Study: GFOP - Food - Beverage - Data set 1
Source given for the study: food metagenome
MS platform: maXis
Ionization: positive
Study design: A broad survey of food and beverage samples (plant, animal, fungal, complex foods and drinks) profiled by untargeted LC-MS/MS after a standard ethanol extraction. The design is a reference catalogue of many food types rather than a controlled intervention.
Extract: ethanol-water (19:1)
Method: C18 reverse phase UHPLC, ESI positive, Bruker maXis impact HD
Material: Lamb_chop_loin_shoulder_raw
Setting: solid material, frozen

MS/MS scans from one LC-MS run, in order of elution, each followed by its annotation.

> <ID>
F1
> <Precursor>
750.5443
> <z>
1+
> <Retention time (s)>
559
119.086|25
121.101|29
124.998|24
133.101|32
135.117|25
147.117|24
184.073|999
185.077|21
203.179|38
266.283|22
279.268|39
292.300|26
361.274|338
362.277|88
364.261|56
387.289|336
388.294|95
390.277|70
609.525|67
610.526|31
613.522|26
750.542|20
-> The ion is C43H77NO7P+. Likely class: Glycerophospholipids.
Peak formulas, by exact mass: 361.274 = C23H37O3+; 364.261 = C18H39NO4P+; 387.289 = C25H39O3+; 609.525 = C41H69O3+; 750.542 = precursor

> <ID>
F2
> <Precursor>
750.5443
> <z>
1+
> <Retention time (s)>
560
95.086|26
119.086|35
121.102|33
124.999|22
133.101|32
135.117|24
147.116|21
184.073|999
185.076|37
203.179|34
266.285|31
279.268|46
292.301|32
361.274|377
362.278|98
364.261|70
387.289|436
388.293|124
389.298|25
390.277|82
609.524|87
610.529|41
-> The ion is C43H77NO7P+. Likely class: Glycerophospholipids.
Peak formulas, by exact mass: 279.268 = C19H35O+; 361.274 = C23H37O3+; 364.261 = C18H39NO4P+; 387.289 = C25H39O3+; 609.524 = C41H69O3+

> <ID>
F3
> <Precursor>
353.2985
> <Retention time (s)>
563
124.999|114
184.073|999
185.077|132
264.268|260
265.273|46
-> Not annotated.

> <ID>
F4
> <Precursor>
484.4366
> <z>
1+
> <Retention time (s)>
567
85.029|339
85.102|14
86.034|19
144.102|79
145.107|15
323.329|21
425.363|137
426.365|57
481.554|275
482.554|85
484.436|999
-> [M+H]+ of CAR 22:0, C29H57NO4 (rule-based lipid annotation).
Peak formulas, by exact mass: 85.029 = C4H5O2+; 85.102 = C6H13+; 144.102 = C7H14NO2+; 425.363 = C26H49O4+ (loss of C3H9N); 484.436 = precursor

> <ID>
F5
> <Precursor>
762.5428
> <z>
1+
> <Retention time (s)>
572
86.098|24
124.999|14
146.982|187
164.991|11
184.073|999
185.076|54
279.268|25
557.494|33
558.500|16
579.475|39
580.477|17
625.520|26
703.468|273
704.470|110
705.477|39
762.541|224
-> The ion is C42H78NNaO7P+. Likely class: Glycerophospholipids.
Peak formulas, by exact mass: 146.982 = C2H5NaO4P+; 703.468 = C39H69NaO7P+ (loss of C3H9N); 762.541 = precursor

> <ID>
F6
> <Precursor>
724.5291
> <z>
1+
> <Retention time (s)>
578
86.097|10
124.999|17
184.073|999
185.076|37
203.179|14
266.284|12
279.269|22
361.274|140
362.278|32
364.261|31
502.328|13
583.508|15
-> The ion is C41H75NO7P+. Likely class: Glycerophospholipids.
Peak formulas, by exact mass: 361.274 = C23H37O3+

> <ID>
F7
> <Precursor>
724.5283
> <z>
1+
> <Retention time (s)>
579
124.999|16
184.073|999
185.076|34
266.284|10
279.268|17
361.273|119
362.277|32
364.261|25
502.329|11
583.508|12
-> The ion is C41H75NO7P+. Likely class: Glycerophospholipids.
Peak formulas, by exact mass: 361.273 = C23H37O3+

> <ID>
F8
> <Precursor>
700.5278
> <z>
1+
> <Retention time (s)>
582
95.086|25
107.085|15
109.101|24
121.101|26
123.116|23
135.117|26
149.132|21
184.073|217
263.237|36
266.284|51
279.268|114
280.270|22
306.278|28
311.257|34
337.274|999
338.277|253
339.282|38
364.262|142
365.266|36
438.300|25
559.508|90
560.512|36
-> The ion is C39H75NO7P+.
Peak formulas, by exact mass: 266.284 = C18H36N+; 279.268 = C19H35O+; 337.274 = C21H37O3+; 559.508 = C37H67O3+
